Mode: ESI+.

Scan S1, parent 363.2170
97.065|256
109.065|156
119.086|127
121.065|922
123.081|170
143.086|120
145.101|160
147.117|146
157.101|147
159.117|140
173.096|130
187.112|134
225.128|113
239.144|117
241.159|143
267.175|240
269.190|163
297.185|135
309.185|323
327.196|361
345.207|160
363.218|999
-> Hydrocortisone, C21H30O5, [M+H]+, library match (level 2). SMILES CC12CCC(=O)C=C1CCC1C2C(O)CC2(C)C1CCC2(O)C(=O)CO. RT 7.1 min.
Assigned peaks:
- 363.218 precursor
- 345.207 C21H29O4+ (loss of H2O)
- 327.196 C21H27O3+ (loss of 2 H2O)
- 309.185 C21H25O2+ (loss of 3 H2O)
- 297.185 C20H25O2+ (loss of CH6O3)
- 269.190 C19H25O+ (loss of C2H6O4)
- 267.175 C19H23O+ (loss of C2H8O4)
- 241.159 C17H21O+
- 187.112 C13H15O+
- 173.096 C12H13O+
- 159.117 C12H15+
- 157.101 C12H13+
- 147.117 C11H15+
- 145.101 C11H13+
- 143.086 C11H11+
- 123.081 C8H11O+
- 121.065 C8H9O+
- 119.086 C9H11+
- 109.065 C7H9O+
- 97.065 C6H9O+

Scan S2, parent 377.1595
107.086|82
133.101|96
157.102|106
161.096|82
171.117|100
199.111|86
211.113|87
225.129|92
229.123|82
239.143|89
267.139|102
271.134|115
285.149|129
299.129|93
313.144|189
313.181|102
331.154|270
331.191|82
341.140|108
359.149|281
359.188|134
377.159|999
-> Ion formula C20H25O7+; adduct and structure open. (p = 1.00). RT 7.0 min.
Assigned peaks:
- 377.159 precursor
- 359.149 C20H23O6+ (loss of H2O)
- 331.154 C19H23O5+ (loss of CH2O2)
- 313.144 C19H21O4+ (loss of CH2O2 + H2O)
- 299.129 C18H19O4+ (loss of C2H6O3)
- 285.149 C18H21O3+ (loss of C2H4O4)
- 271.134 C17H19O3+
- 267.139 C18H19O2+
- 239.143 C17H19O+
- 229.123 C15H17O2+
- 225.129 C16H17O+
- 211.113 C15H15O+
- 199.111 C14H15O+
- 171.117 C13H15+
- 161.096 C11H13O+
- 157.102 C12H13+
- 133.101 C10H13+
- 107.086 C8H11+

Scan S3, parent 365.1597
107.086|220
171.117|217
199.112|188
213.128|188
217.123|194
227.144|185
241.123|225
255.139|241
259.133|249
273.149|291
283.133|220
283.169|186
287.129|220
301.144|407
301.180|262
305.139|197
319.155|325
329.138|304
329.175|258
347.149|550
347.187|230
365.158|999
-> Ion C19H25O7+, likely [M+H]+ of C19H24O7; structure open. (p = 0.88). RT 7.1 min.
Assigned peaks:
- 365.158 precursor
- 347.149 C19H23O6+ (loss of H2O)
- 329.138 C19H21O5+ (loss of 2 H2O)
- 319.155 C18H23O5+ (loss of CH2O2)
- 305.139 C17H21O5+ (loss of C2H4O2)
- 301.144 C18H21O4+ (loss of CH2O2 + H2O)
- 287.129 C17H19O4+ (loss of C2H6O3)
- 283.133 C18H19O3+ (loss of CH6O4)
- 273.149 C17H21O3+ (loss of C2H4O4)
- 259.133 C16H19O3+
- 255.139 C17H19O2+
- 241.123 C16H17O2+
- 227.144 C16H19O+
- 217.123 C14H17O2+
- 213.128 C15H17O+
- 199.112 C14H15O+
- 171.117 C13H15+
- 107.086 C8H11+

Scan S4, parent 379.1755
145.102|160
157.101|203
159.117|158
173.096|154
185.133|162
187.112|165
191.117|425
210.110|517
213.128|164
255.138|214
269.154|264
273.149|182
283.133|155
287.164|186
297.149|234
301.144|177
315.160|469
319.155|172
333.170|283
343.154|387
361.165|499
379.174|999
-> Ion C20H27O7+, likely [M+H]+ of C20H26O7; structure open. (p = 0.92). RT 7.0 min.
Assigned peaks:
- 379.174 precursor
- 361.165 C20H25O6+ (loss of H2O)
- 343.154 C20H23O5+ (loss of 2 H2O)
- 333.170 C19H25O5+ (loss of CH2O2)
- 319.155 C18H23O5+ (loss of C2H4O2)
- 315.160 C19H23O4+ (loss of CH2O2 + H2O)
- 301.144 C18H21O4+ (loss of C2H6O3)
- 297.149 C19H21O3+ (loss of CH6O4)
- 287.164 C18H23O3+ (loss of C2H4O4)
- 283.133 C18H19O3+ (loss of C2H8O4)
- 273.149 C17H21O3+
- 269.154 C18H21O2+
- 255.138 C17H19O2+
- 213.128 C15H17O+
- 187.112 C13H15O+
- 185.133 C14H17+
- 173.096 C12H13O+
- 159.117 C12H15+
- 157.101 C12H13+
- 145.102 C11H13+

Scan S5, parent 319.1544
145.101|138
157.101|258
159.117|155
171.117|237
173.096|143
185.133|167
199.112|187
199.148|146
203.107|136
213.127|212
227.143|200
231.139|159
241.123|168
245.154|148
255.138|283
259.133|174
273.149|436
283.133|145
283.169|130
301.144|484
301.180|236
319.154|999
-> Ion formula C18H23O5+; adduct and structure open. (p = 1.00). RT 7.0 min.
Assigned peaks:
- 319.154 precursor
- 301.144 C18H21O4+ (loss of H2O)
- 283.133 C18H19O3+ (loss of 2 H2O)
- 273.149 C17H21O3+ (loss of CH2O2)
- 259.133 C16H19O3+ (loss of C2H4O2)
- 255.138 C17H19O2+ (loss of CH2O2 + H2O)
- 245.154 C16H21O2+ (loss of C2H2O3)
- 241.123 C16H17O2+ (loss of C2H6O3)
- 231.139 C15H19O2+ (loss of C3H4O3)
- 227.143 C16H19O+ (loss of C2H4O4)
- 213.127 C15H17O+
- 203.107 C13H15O2+
- 199.148 C15H19+
- 199.112 C14H15O+
- 185.133 C14H17+
- 173.096 C12H13O+
- 171.117 C13H15+
- 159.117 C12H15+
- 157.101 C12H13+
- 145.101 C11H13+

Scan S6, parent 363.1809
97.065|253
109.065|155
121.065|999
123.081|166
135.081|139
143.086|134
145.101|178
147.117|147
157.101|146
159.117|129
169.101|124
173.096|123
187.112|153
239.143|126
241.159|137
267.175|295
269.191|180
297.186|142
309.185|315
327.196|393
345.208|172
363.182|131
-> Ion C20H27O6+, likely [M+H]+ of C20H26O6; structure open. (p = 0.94). RT 7.0 min.
Assigned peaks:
- 363.182 precursor
- 267.175 C19H23O+ (loss of CH4O5)
- 241.159 C17H21O+
- 239.143 C17H19O+
- 187.112 C13H15O+
- 173.096 C12H13O+
- 169.101 C13H13+
- 159.117 C12H15+
- 157.101 C12H13+
- 147.117 C11H15+
- 145.101 C11H13+
- 143.086 C11H11+
- 135.081 C9H11O+
- 123.081 C8H11O+
- 121.065 C8H9O+
- 109.065 C7H9O+
- 97.065 C6H9O+

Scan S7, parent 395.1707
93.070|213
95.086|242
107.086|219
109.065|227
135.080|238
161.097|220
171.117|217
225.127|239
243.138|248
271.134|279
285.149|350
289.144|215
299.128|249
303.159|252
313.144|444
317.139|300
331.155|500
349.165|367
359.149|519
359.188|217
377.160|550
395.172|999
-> Ion C20H27O8+, likely [M+H]+ of C20H26O8; structure open. (p = 0.87). RT 7.0 min.
Assigned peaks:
- 395.172 precursor
- 377.160 C20H25O7+ (loss of H2O)
- 359.149 C20H23O6+ (loss of 2 H2O)
- 349.165 C19H25O6+ (loss of CH2O2)
- 331.155 C19H23O5+ (loss of CH2O2 + H2O)
- 317.139 C18H21O5+ (loss of C2H6O3)
- 313.144 C19H21O4+ (loss of CH6O4)
- 303.159 C18H23O4+ (loss of C2H4O4)
- 299.128 C18H19O4+ (loss of C2H8O4)
- 289.144 C17H21O4+
- 285.149 C18H21O3+
- 271.134 C17H19O3+
- 243.138 C16H19O2+
- 225.127 C16H17O+
- 171.117 C13H15+
- 161.097 C11H13O+
- 135.080 C9H11O+
- 109.065 C7H9O+
- 107.086 C8H11+
- 95.086 C7H11+
- 93.070 C7H9+

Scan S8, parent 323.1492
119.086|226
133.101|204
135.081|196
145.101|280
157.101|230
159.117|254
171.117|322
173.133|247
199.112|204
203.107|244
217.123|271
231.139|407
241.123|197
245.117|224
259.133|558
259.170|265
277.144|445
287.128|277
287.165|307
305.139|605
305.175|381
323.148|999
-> Ion C17H23O6+, likely [M+H]+ of C17H22O6; structure open. (p = 0.89). RT 7.0 min.
Assigned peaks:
- 323.148 precursor
- 305.139 C17H21O5+ (loss of H2O)
- 287.128 C17H19O4+ (loss of 2 H2O)
- 277.144 C16H21O4+ (loss of CH2O2)
- 259.133 C16H19O3+ (loss of CH2O2 + H2O)
- 245.117 C15H17O3+ (loss of C2H6O3)
- 241.123 C16H17O2+ (loss of CH6O4)
- 231.139 C15H19O2+ (loss of C2H4O4)
- 217.123 C14H17O2+
- 203.107 C13H15O2+
- 199.112 C14H15O+
- 173.133 C13H17+
- 171.117 C13H15+
- 159.117 C12H15+
- 157.101 C12H13+
- 145.101 C11H13+
- 135.081 C9H11O+
- 133.101 C10H13+
- 119.086 C9H11+

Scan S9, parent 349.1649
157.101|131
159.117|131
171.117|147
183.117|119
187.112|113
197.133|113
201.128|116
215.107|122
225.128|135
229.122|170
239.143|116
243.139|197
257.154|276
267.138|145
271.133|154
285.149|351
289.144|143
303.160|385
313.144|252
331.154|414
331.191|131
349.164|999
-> Ion formula C19H25O6+; adduct and structure open. (p = 1.00). RT 7.1 min.
Assigned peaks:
- 349.164 precursor
- 331.154 C19H23O5+ (loss of H2O)
- 313.144 C19H21O4+ (loss of 2 H2O)
- 303.160 C18H23O4+ (loss of CH2O2)
- 289.144 C17H21O4+ (loss of C2H4O2)
- 285.149 C18H21O3+ (loss of CH2O2 + H2O)
- 271.133 C17H19O3+ (loss of C2H6O3)
- 267.138 C18H19O2+ (loss of CH6O4)
- 257.154 C17H21O2+ (loss of C2H4O4)
- 243.139 C16H19O2+
- 239.143 C17H19O+
- 229.122 C15H17O2+
- 225.128 C16H17O+
- 215.107 C14H15O2+
- 201.128 C14H17O+
- 197.133 C15H17+
- 187.112 C13H15O+
- 183.117 C14H15+
- 171.117 C13H15+
- 159.117 C12H15+
- 157.101 C12H13+

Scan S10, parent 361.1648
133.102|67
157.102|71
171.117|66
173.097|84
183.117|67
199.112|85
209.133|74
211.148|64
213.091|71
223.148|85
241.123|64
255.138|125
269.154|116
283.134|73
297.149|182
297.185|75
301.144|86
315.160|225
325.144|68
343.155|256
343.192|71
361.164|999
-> Ion formula C20H25O6+; adduct and structure open. (p = 1.00). RT 7.0 min.
Assigned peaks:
- 361.164 precursor
- 343.155 C20H23O5+ (loss of H2O)
- 325.144 C20H21O4+ (loss of 2 H2O)
- 315.160 C19H23O4+ (loss of CH2O2)
- 301.144 C18H21O4+ (loss of C2H4O2)
- 297.149 C19H21O3+ (loss of CH2O2 + H2O)
- 283.134 C18H19O3+ (loss of C2H6O3)
- 269.154 C18H21O2+ (loss of C2H4O4)
- 255.138 C17H19O2+
- 241.123 C16H17O2+
- 223.148 C17H19+
- 213.091 C14H13O2+
- 211.148 C16H19+
- 209.133 C16H17+
- 199.112 C14H15O+
- 183.117 C14H15+
- 173.097 C12H13O+
- 171.117 C13H15+
- 157.102 C12H13+
- 133.102 C10H13+

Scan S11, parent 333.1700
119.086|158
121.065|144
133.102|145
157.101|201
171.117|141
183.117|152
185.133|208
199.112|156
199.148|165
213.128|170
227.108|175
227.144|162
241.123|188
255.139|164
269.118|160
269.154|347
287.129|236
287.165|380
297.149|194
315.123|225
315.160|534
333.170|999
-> Ion formula C19H25O5+; adduct and structure open. (p = 1.00). RT 7.0 min.
Assigned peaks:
- 333.170 precursor
- 315.160 C19H23O4+ (loss of H2O)
- 297.149 C19H21O3+ (loss of 2 H2O)
- 287.165 C18H23O3+ (loss of CH2O2)
- 287.129 C17H19O4+ (loss of C2H6O)
- 269.154 C18H21O2+ (loss of CH2O2 + H2O)
- 269.118 C17H17O3+ (loss of C2H8O2)
- 255.139 C17H19O2+ (loss of C2H6O3)
- 241.123 C16H17O2+ (loss of C3H8O3)
- 227.144 C16H19O+
- 227.108 C15H15O2+
- 213.128 C15H17O+
- 199.148 C15H19+
- 199.112 C14H15O+
- 185.133 C14H17+
- 183.117 C14H15+
- 171.117 C13H15+
- 157.101 C12H13+
- 133.102 C10H13+
- 121.065 C8H9O+
- 119.086 C9H11+

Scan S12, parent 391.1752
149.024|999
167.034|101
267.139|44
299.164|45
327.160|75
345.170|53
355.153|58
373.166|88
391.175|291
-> Ion C21H27O7+, likely [M+H]+ of C21H26O7; structure open. (p = 0.82). RT 7.0 min.
Assigned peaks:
- 391.175 precursor
- 373.166 C21H25O6+ (loss of H2O)
- 345.170 C20H25O5+ (loss of CH2O2)
- 327.160 C20H23O4+ (loss of CH2O2 + H2O)
- 299.164 C19H23O3+ (loss of C2H4O4)
- 267.139 C18H19O2+
- 167.034 C8H7O4+
- 149.024 C8H5O3+

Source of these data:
Source given for the study: environmental samples
Mass spectrometer: Q Exactive
Study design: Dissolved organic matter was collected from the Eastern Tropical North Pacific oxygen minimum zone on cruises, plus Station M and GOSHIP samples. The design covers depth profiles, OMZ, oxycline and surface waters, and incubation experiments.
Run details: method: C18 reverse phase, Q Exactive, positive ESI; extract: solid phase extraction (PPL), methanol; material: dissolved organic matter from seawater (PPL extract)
Dataset: Lab ETNP 2017 and 2018
